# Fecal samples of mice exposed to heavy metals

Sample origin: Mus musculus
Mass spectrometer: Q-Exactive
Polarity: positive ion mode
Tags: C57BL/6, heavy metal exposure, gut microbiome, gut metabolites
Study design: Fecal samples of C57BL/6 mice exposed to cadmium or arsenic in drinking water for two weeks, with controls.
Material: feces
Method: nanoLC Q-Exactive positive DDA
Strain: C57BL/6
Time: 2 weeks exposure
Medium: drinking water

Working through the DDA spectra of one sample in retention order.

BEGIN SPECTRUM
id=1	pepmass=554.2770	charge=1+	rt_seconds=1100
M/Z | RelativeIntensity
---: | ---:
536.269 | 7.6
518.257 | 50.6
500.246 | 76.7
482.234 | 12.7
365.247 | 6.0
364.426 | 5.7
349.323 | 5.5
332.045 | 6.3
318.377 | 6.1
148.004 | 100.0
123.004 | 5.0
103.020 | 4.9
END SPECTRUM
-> C26H45NNaO8S+; most likely C26H45NO8S as [M+Na]+. No structure assigned. Class: Steroids and steroid derivatives. (p = 0.93).
Structure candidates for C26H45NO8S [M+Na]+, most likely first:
  0.11 CC(CC(O)C(=O)NCCS(=O)(=O)O)C1CCC2C3C(O)CC4CC(O)CCC4(C)C3CC(O)C12C
  0.04 CC(CCC(=O)NCCS(=O)(=O)O)C1CCC2(O)C3C(O)CC4CC(O)CC(O)C4(C)C3CCC12C
  0.85 not listed
Peaks:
  536.269: C26H43NNaO7S+ (loss of H2O)

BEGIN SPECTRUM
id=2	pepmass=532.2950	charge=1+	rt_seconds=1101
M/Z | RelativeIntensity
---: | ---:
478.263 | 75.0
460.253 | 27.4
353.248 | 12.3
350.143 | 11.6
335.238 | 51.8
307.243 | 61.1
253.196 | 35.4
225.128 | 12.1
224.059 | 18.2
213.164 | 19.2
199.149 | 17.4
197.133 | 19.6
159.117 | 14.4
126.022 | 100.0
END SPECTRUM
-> C26H46NO8S+; most likely C26H45NO8S as [M+H]+. No structure assigned. Class: Steroids and steroid derivatives. (p = 0.90).
Structure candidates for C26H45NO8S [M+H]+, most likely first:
  0.45 CC(CC(O)C(=O)NCCS(=O)(=O)O)C1CCC2C3C(O)CC4CC(O)CCC4(C)C3CC(O)C12C
  0.07 CC(CC(O)C(=O)NCCS(=O)(=O)O)C1CC(O)C2C3C(O)CC4CC(O)CCC4(C)C3CCC12C
  0.48 not listed
Peaks:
  126.022: C2H8NO3S+
  159.117: C12H15+
  197.133: C15H17+
  199.149: C15H19+
  213.164: C16H21+
  224.059: C7H14NO5S+
  225.128: C16H17O+
  253.196: C19H25+
  307.243: C23H31+
  335.238: C24H31O+
  353.248: C24H33O2+
  460.253: C26H38NO4S+ (loss of H8O4)
  478.263: C26H40NO5S+ (loss of 3 H2O)

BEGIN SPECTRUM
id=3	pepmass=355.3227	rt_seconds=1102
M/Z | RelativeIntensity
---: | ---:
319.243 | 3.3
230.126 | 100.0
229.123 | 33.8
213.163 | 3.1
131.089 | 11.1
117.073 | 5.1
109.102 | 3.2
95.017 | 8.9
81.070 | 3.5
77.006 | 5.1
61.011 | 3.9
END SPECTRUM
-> Unassigned.

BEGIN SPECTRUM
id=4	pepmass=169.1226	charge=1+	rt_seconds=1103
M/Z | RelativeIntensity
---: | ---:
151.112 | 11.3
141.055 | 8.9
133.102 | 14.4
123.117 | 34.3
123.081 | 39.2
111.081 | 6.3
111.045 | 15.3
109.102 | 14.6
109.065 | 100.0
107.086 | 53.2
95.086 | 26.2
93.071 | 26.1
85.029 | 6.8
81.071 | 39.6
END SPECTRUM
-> C10H17O2+; most likely C10H16O2 as [M+H]+. No structure assigned. (p = 0.92).
Structure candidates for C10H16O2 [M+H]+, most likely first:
  0.11 diosphenol, CC1=C(O)C(=O)C(C(C)C)CC1
  0.05 Geranic acid, CC(C)=CCCC(C)=CC(=O)O
  0.04 Massoia lactone, CCCCCC1CC=CC(=O)O1
  0.80 not listed
Peaks:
  81.071: C6H9+ (loss of C4H8O2)
  85.029: C4H5O2+ (loss of C6H12)
  93.071: C7H9+ (loss of C3H8O2)
  95.086: C7H11+ (loss of C3H6O2)
  107.086: C8H11+ (loss of C2H6O2)
  109.065: C7H9O+ (loss of C3H8O)
  109.102: C8H13+ (loss of C2H4O2)
  111.045: C6H7O2+ (loss of C4H10)
  111.081: C7H11O+ (loss of C3H6O)
  123.081: C8H11O+ (loss of C2H6O)
  123.117: C9H15+ (loss of CH2O2)
  133.102: C10H13+ (loss of 2 H2O)
  151.112: C10H15O+ (loss of H2O)

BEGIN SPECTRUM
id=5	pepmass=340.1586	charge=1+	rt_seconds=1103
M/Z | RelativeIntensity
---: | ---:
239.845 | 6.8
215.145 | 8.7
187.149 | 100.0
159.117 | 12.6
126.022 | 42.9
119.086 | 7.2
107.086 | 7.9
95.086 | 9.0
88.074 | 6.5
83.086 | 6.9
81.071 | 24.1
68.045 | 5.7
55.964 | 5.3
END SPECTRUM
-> Composition C17H26NO4S+; not identified further. (p = 0.98).
Peaks:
  81.071: C6H9+
  83.086: C6H11+
  95.086: C7H11+
  107.086: C8H11+
  119.086: C9H11+
  126.022: C2H8NO3S+
  159.117: C12H15+
  187.149: C14H19+
  215.145: C15H19O+

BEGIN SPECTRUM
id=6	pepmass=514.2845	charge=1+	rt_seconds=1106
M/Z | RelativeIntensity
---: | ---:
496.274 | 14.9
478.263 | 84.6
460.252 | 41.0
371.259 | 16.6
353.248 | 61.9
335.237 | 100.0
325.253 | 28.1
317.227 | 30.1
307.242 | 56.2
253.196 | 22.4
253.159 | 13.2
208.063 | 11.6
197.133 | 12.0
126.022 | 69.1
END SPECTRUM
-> C26H44NO7S+; most likely C26H43NO7S as [M+H]+. No structure assigned. Class: Steroids and steroid derivatives. (p = 0.94).
Structure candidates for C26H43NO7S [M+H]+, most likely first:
  0.17 CC(=CCC(=O)NCCS(=O)(=O)O)C1CCC2C3C(O)C(O)C4CC(O)CCC4(C)C3CCC12C (in silico)
  0.04 CC(=CCC(=O)NCCS(=O)(=O)O)C1CCC2C3C(O)CC4CC(O)CCC4(C)C3CC(O)C12C (in silico)
  0.79 not listed
Peaks:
  126.022: C2H8NO3S+
  197.133: C15H17+
  208.063: C7H14NO4S+
  253.159: C18H21O+
  253.196: C19H25+
  307.242: C23H31+
  317.227: C24H29+
  325.253: C23H33O+
  335.237: C24H31O+
  353.248: C24H33O2+
  371.259: C24H35O3+
  460.252: C26H38NO4S+ (loss of 3 H2O)
  478.263: C26H40NO5S+ (loss of 2 H2O)
  496.274: C26H42NO6S+ (loss of H2O)

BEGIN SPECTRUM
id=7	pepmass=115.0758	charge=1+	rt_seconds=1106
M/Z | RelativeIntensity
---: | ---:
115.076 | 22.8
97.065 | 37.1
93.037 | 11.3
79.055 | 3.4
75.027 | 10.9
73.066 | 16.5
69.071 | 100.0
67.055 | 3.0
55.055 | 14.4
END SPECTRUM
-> C6H11O2+; most likely C6H10O2 as [M+H]+. No structure assigned. (p = 0.98).
Structure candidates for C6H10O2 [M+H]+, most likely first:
  0.07 hex-4-enoic acid, CC=CCCC(=O)O
  0.05 4-methyl-4-pentenoic acid, C=C(C)CCC(=O)O
  0.05 Hexane-2,5-dione, CC(=O)CCC(C)=O
  0.83 not listed
Peaks:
  55.055: C4H7+ (loss of C2H4O2)
  69.071: C5H9+ (loss of CH2O2)
  73.066: C4H9O+ (loss of C2H2O)
  97.065: C6H9O+ (loss of H2O)
  115.076: precursor

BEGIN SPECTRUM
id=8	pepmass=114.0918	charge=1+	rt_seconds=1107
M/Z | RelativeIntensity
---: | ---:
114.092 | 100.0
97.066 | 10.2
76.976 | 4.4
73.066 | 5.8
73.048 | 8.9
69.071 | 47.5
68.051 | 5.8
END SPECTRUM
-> Composition C6H12NO+; not identified further. (p = 0.95).
Structure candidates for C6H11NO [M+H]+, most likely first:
  0.13 cyclopentanecarboxamide, NC(=O)C1CCCC1
  0.04 3-methylpent-3-enamide, CC=C(C)CC(N)=O
  0.03 (3-methyl-2,3-dihydrofuran-5-yl)methanamine, CC1C=C(CN)OC1
  0.80 not listed
Peaks:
  68.051: C4H6N+ (loss of C2H6O)
  69.071: C5H9+ (loss of CH3NO)
  73.066: C4H9O+ (loss of C2H3N)
  97.066: C6H9O+ (loss of NH3)
  114.092: precursor

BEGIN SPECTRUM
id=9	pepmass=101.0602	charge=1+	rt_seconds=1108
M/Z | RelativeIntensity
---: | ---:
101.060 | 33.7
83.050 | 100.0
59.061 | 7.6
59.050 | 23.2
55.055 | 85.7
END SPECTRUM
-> Composition C5H9O2+; not identified further. Class: Lactones. (p = 1.00).
Peaks:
  55.055: C4H7+ (loss of CH2O2)
  59.050: C3H7O+ (loss of C2H2O)
  83.050: C5H7O+ (loss of H2O)
  101.060: precursor

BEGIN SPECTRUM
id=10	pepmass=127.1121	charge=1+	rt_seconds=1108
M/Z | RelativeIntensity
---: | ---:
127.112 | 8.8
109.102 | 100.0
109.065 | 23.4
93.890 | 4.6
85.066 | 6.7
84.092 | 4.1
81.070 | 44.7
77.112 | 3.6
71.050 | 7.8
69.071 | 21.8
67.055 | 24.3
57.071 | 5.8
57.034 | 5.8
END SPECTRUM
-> C8H15O+; most likely C8H14O as [M+H]+. No structure assigned. (p = 0.85).
Peaks:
  57.034: C3H5O+ (loss of C5H10)
  57.071: C4H9+ (loss of C4H6O)
  67.055: C5H7+ (loss of C3H8O)
  69.071: C5H9+ (loss of C3H6O)
  71.050: C4H7O+ (loss of C4H8)
  81.070: C6H9+ (loss of C2H6O)
  85.066: C5H9O+ (loss of C3H6)
  109.102: C8H13+ (loss of H2O)
  127.112: precursor

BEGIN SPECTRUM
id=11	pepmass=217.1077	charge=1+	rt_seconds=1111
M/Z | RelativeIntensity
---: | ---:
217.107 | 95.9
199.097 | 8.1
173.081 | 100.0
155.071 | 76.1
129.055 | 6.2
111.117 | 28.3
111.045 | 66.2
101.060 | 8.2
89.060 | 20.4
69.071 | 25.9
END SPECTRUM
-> C10H17O5+; most likely C10H16O5 as [M+H]+. No structure assigned. (p = 0.81).
Structure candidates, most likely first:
  0.32 Lactone G (AA-DEG), O=C1CCCCC(=O)OCCOCCO1 as [M+H]+
  0.08 bis(2-hydroxyethyl) hexanedioate, O=C(CCCCC(=O)OCCO)OCCO as [M+H-H2O]+
  0.60 not listed
Peaks:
  69.071: C5H9+
  89.060: C4H9O2+
  101.060: C5H9O2+
  111.045: C6H7O2+
  111.117: C8H15+
  129.055: C6H9O3+ (loss of C4H8O2)
  155.071: C8H11O3+ (loss of C2H6O2)
  173.081: C8H13O4+ (loss of C2H4O)
  199.097: C10H15O4+ (loss of H2O)
  217.107: precursor

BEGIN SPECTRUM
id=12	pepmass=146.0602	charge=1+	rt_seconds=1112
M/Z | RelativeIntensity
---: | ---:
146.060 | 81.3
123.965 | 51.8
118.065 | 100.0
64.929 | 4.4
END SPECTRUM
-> Composition C9H8NO+; not identified further. (p = 1.00).
Peaks:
  118.065: C8H8N+ (loss of CO)
  146.060: precursor

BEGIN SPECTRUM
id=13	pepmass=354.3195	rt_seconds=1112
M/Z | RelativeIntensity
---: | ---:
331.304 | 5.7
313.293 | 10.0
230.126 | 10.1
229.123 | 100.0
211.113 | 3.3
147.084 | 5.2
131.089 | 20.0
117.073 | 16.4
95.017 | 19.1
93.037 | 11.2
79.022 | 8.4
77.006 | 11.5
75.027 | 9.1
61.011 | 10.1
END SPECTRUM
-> No annotation.

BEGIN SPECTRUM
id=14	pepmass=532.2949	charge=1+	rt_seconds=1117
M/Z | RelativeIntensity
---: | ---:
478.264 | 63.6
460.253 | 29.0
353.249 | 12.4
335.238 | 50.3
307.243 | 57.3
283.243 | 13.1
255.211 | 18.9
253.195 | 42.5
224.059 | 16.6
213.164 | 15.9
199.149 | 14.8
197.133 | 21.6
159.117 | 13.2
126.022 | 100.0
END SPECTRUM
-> C26H46NO8S+; most likely C26H45NO8S as [M+H]+. No structure assigned. Class: Steroids and steroid derivatives. (p = 0.90).
Structure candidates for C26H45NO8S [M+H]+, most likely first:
  0.45 CC(CC(O)C(=O)NCCS(=O)(=O)O)C1CCC2C3C(O)CC4CC(O)CCC4(C)C3CC(O)C12C
  0.07 CC(CC(O)C(=O)NCCS(=O)(=O)O)C1CC(O)C2C3C(O)CC4CC(O)CCC4(C)C3CCC12C
  0.48 not listed
Peaks:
  126.022: C2H8NO3S+
  159.117: C12H15+
  197.133: C15H17+
  199.149: C15H19+
  213.164: C16H21+
  224.059: C7H14NO5S+
  253.195: C19H25+
  255.211: C19H27+
  283.243: C21H31+
  307.243: C23H31+
  335.238: C24H31O+
  353.249: C24H33O2+
  460.253: C26H38NO4S+ (loss of H8O4)
  478.264: C26H40NO5S+ (loss of 3 H2O)

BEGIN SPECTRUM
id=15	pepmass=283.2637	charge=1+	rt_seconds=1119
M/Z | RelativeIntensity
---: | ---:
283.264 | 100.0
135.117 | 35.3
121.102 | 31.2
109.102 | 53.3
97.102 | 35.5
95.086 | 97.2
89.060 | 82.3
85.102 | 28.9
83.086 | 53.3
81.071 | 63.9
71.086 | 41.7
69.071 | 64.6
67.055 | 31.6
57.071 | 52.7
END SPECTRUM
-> Composition C18H35O2+; not identified further. (p = 1.00).
Peaks:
  57.071: C4H9+
  67.055: C5H7+
  69.071: C5H9+
  71.086: C5H11+
  81.071: C6H9+
  83.086: C6H11+
  85.102: C6H13+
  95.086: C7H11+
  97.102: C7H13+
  109.102: C8H13+
  121.102: C9H13+
  135.117: C10H15+
  283.264: precursor

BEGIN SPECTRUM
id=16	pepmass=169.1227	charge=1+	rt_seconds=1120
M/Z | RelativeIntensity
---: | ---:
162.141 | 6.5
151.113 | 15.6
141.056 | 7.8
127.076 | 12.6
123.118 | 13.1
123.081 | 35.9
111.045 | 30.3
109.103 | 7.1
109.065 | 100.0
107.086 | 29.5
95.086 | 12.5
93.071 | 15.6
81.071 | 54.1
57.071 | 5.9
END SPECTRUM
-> Composition C10H17O2+; not identified further. (p = 1.00).
Peaks:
  57.071: C4H9+
  81.071: C6H9+ (loss of C4H8O2)
  93.071: C7H9+ (loss of C3H8O2)
  95.086: C7H11+ (loss of C3H6O2)
  107.086: C8H11+ (loss of C2H6O2)
  109.065: C7H9O+ (loss of C3H8O)
  111.045: C6H7O2+ (loss of C4H10)
  123.081: C8H11O+ (loss of C2H6O)
  123.118: C9H15+ (loss of CH2O2)
  127.076: C7H11O2+ (loss of C3H6)
  151.113: C10H15O+ (loss of H2O)

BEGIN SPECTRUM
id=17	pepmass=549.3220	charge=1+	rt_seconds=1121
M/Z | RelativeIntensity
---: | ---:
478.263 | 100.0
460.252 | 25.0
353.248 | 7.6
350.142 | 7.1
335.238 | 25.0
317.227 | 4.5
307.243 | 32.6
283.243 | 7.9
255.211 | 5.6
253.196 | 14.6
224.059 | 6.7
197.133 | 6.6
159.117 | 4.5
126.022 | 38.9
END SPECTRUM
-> C26H49N2O8S+; most likely C26H45NO8S as [M+NH4]+. No structure assigned. Class: Steroids and steroid derivatives. (p = 0.95).
Structure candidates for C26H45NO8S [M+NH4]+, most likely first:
  0.27 CC(CC(O)C(=O)NCCS(=O)(=O)O)C1CCC2C3C(O)CC4CC(O)CCC4(C)C3CC(O)C12C
  0.06 CC(CC(O)C(=O)NCCS(=O)(=O)O)C1CC(O)C2C3C(O)CC4CC(O)CCC4(C)C3CCC12C
  0.67 not listed
Peaks:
  126.022: C2H8NO3S+
  159.117: C12H15+
  197.133: C15H17+
  224.059: C7H14NO5S+
  253.196: C19H25+
  255.211: C19H27+
  283.243: C21H31+
  317.227: C16H33N2O2S+
  460.252: C26H38NO4S+ (loss of H11NO4)
  478.263: C26H40NO5S+ (loss of H9NO3)

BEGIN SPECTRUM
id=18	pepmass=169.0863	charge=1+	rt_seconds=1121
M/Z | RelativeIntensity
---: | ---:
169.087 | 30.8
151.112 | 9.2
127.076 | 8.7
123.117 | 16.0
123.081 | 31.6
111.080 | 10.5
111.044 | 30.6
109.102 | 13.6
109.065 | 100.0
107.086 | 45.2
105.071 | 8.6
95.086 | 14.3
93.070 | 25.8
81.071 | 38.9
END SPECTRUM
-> C9H13O3+; most likely C9H12O3 as [M+H]+. No structure assigned. (p = 0.75).
Peaks:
  81.071: C6H9+ (loss of C3H4O3)
  93.070: C7H9+ (loss of C2H4O3)
  95.086: C7H11+ (loss of C2H2O3)
  105.071: C8H9+ (loss of CH2O2 + H2O)
  107.086: C8H11+ (loss of CH2O3)
  109.065: C7H9O+ (loss of C2H4O2)
  111.044: C6H7O2+ (loss of C3H6O)
  111.080: C7H11O+ (loss of C2H2O2)
  123.081: C8H11O+ (loss of CH2O2)
  127.076: C7H11O2+ (loss of C2H2O)
  169.087: precursor

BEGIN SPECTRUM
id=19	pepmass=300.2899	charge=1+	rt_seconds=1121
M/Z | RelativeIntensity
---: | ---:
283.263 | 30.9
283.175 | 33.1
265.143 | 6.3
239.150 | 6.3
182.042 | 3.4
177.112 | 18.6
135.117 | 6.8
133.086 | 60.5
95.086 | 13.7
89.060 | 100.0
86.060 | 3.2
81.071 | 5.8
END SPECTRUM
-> Composition C18H38NO2+; not identified further. (p = 1.00).
Peaks:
  81.071: C6H9+
  95.086: C7H11+
  135.117: C10H15+
  283.263: C18H35O2+ (loss of NH3)

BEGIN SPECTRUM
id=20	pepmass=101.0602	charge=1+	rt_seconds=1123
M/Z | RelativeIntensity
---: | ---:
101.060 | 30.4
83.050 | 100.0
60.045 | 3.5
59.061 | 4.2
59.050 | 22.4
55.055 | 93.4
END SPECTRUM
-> Composition C5H9O2+; not identified further. Class: Lactones. (p = 1.00).
Peaks:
  55.055: C4H7+ (loss of CH2O2)
  59.050: C3H7O+ (loss of C2H2O)
  83.050: C5H7O+ (loss of H2O)
  101.060: precursor

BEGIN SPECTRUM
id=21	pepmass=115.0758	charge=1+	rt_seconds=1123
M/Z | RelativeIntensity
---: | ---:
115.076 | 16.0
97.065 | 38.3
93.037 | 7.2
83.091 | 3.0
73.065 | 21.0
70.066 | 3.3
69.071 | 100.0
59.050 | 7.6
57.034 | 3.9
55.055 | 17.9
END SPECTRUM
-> C6H11O2+; most likely C6H10O2 as [M+H]+. No structure assigned. Class: Lactones. (p = 0.97).
Peaks:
  55.055: C4H7+ (loss of C2H4O2)
  59.050: C3H7O+ (loss of C3H4O)
  69.071: C5H9+ (loss of CH2O2)
  73.065: C4H9O+ (loss of C2H2O)
  97.065: C6H9O+ (loss of H2O)
  115.076: precursor

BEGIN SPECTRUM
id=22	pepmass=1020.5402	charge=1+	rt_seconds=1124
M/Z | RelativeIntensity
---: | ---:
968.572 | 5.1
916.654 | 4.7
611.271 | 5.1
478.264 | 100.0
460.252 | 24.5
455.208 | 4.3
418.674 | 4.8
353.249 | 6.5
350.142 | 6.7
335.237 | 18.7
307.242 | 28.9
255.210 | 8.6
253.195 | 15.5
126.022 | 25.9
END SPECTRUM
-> No confident match or formula.

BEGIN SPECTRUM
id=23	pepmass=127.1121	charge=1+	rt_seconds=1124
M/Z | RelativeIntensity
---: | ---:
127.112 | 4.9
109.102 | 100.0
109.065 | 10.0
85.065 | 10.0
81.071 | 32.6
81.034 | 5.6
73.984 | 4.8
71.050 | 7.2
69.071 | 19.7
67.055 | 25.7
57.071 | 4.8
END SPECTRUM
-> C8H15O+; most likely C8H14O as [M+H]+. No structure assigned. (p = 0.85).
Peaks:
  57.071: C4H9+ (loss of C4H6O)
  67.055: C5H7+ (loss of C3H8O)
  69.071: C5H9+ (loss of C3H6O)
  71.050: C4H7O+ (loss of C4H8)
  81.071: C6H9+ (loss of C2H6O)
  85.065: C5H9O+ (loss of C3H6)
  109.102: C8H13+ (loss of H2O)
  127.112: precursor

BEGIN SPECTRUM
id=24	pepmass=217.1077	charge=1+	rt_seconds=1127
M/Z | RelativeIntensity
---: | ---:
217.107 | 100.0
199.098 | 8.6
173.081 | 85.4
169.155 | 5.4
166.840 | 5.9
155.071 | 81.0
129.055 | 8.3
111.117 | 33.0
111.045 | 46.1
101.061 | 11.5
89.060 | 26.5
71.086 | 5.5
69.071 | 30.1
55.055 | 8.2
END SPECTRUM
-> C10H17O5+; most likely C10H16O5 as [M+H]+. No structure assigned. (p = 0.81).
Structure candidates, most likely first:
  0.31 Lactone G (AA-DEG), O=C1CCCCC(=O)OCCOCCO1 as [M+H]+
  0.08 bis(2-hydroxyethyl) hexanedioate, O=C(CCCCC(=O)OCCO)OCCO as [M+H-H2O]+
  0.61 not listed
Peaks:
  55.055: C4H7+
  69.071: C5H9+
  71.086: C5H11+
  89.060: C4H9O2+
  101.061: C5H9O2+
  111.045: C6H7O2+
  111.117: C8H15+
  129.055: C6H9O3+ (loss of C4H8O2)
  155.071: C8H11O3+ (loss of C2H6O2)
  173.081: C8H13O4+ (loss of C2H4O)
  199.098: C10H15O4+ (loss of H2O)
  217.107: precursor

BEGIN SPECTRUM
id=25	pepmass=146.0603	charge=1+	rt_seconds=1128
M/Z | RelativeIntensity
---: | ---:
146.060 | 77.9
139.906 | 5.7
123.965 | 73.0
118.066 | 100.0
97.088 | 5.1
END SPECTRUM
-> Composition C9H8NO+; not identified further. (p = 1.00).
Peaks:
  118.066: C8H8N+ (loss of CO)
  146.060: precursor

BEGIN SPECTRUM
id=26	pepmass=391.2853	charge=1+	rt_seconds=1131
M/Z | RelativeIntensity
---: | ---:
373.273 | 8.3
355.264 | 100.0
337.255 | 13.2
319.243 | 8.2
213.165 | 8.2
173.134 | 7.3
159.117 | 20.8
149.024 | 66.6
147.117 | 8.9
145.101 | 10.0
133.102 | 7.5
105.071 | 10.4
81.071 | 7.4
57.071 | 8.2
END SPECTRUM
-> Composition C24H39O4+; not identified further. Class: Steroids and steroid derivatives. (p = 1.00).
Peaks:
  57.071: C4H9+
  81.071: C6H9+
  105.071: C8H9+
  133.102: C10H13+
  145.101: C11H13+
  147.117: C11H15+
  149.024: C8H5O3+
  159.117: C12H15+
  173.134: C13H17+
  213.165: C16H21+
  319.243: C24H31+ (loss of H8O4)
  337.255: C24H33O+ (loss of 3 H2O)
  355.264: C24H35O2+ (loss of 2 H2O)
  373.273: C24H37O3+ (loss of H2O)

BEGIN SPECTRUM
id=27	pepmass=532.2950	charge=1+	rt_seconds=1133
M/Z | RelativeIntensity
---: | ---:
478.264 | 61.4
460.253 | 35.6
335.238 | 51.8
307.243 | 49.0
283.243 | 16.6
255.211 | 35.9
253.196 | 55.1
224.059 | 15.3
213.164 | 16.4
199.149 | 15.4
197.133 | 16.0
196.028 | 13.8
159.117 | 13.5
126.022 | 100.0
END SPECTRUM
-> C26H46NO8S+; most likely C26H45NO8S as [M+H]+. No structure assigned. Class: Steroids and steroid derivatives. (p = 0.91).
Structure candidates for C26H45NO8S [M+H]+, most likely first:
  0.04 CC(CCC(=O)NCCS(=O)(=O)O)C1CCC2(O)C3C(O)CC4CC(O)CC(O)C4(C)C3CCC12C
  0.03 CC(CCC(=O)NCCS(=O)(=O)O)C1CCC2C3C(O)C(O)C4CC(O)CCC4(C)C3CC(O)C12C (in silico)
  0.03 CC(CCC(=O)NCCS(=O)(=O)O)C1C(O)CC2C3C(O)C(O)C4CC(O)CCC4(C)C3CCC21C (in silico)
  0.90 not listed
Peaks:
  126.022: C2H8NO3S+
  159.117: C12H15+
  196.028: C5H10NO5S+
  197.133: C15H17+
  199.149: C15H19+
  213.164: C16H21+
  224.059: C7H14NO5S+
  253.196: C19H25+
  255.211: C19H27+
  283.243: C21H31+
  307.243: C23H31+
  335.238: C24H31O+
  460.253: C26H38NO4S+ (loss of H8O4)
  478.264: C26H40NO5S+ (loss of 3 H2O)

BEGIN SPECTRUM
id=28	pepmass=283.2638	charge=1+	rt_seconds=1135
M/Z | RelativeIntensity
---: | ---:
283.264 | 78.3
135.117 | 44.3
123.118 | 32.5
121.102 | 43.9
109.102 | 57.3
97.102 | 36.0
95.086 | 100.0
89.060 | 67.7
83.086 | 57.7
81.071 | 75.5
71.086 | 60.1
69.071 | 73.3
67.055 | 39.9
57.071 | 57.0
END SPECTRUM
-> Composition C18H35O2+; not identified further. (p = 1.00).
Peaks:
  57.071: C4H9+
  67.055: C5H7+
  69.071: C5H9+
  71.086: C5H11+
  81.071: C6H9+
  83.086: C6H11+
  95.086: C7H11+
  97.102: C7H13+
  109.102: C8H13+
  121.102: C9H13+
  123.118: C9H15+
  135.117: C10H15+
  283.264: precursor

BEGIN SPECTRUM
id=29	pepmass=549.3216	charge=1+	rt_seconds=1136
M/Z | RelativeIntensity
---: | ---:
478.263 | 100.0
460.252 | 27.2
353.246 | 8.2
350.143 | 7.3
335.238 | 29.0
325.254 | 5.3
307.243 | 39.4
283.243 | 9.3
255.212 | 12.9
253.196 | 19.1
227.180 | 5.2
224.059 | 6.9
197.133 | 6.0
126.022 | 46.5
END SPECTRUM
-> C26H49N2O8S+; most likely C26H45NO8S as [M+NH4]+. No structure assigned. Class: Steroids and steroid derivatives. (p = 0.95).
Structure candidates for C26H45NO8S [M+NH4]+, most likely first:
  0.27 CC(CC(O)C(=O)NCCS(=O)(=O)O)C1CCC2C3C(O)CC4CC(O)CCC4(C)C3CC(O)C12C
  0.06 CC(CC(O)C(=O)NCCS(=O)(=O)O)C1CC(O)C2C3C(O)CC4CC(O)CCC4(C)C3CCC12C
  0.67 not listed
Peaks:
  126.022: C2H8NO3S+
  197.133: C15H17+
  224.059: C7H14NO5S+
  227.180: C17H23+
  253.196: C19H25+
  255.212: C19H27+
  283.243: C21H31+
  325.254: C23H33O+
  460.252: C26H38NO4S+ (loss of H11NO4)
  478.263: C26H40NO5S+ (loss of H9NO3)

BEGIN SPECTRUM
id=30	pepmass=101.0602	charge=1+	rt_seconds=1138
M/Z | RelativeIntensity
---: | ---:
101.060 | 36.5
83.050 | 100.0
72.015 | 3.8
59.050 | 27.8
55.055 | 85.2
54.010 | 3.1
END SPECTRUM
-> C5H9O2+; most likely C5H8O2 as [M+H]+. No structure assigned. Class: Lactones. (p = 1.00).
Structure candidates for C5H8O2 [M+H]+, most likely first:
  0.27 Gamma-Valerolactone, CC1CCC(=O)O1
  0.04 4-ethyloxetan-2-one, CCC1CC(=O)O1
  0.04 5-valerolactone, O=C1CCCCO1
  0.04 pent-2-enoic acid, CCC=CC(=O)O
  0.61 not listed
Peaks:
  55.055: C4H7+ (loss of CH2O2)
  59.050: C3H7O+ (loss of C2H2O)
  83.050: C5H7O+ (loss of H2O)
  101.060: precursor
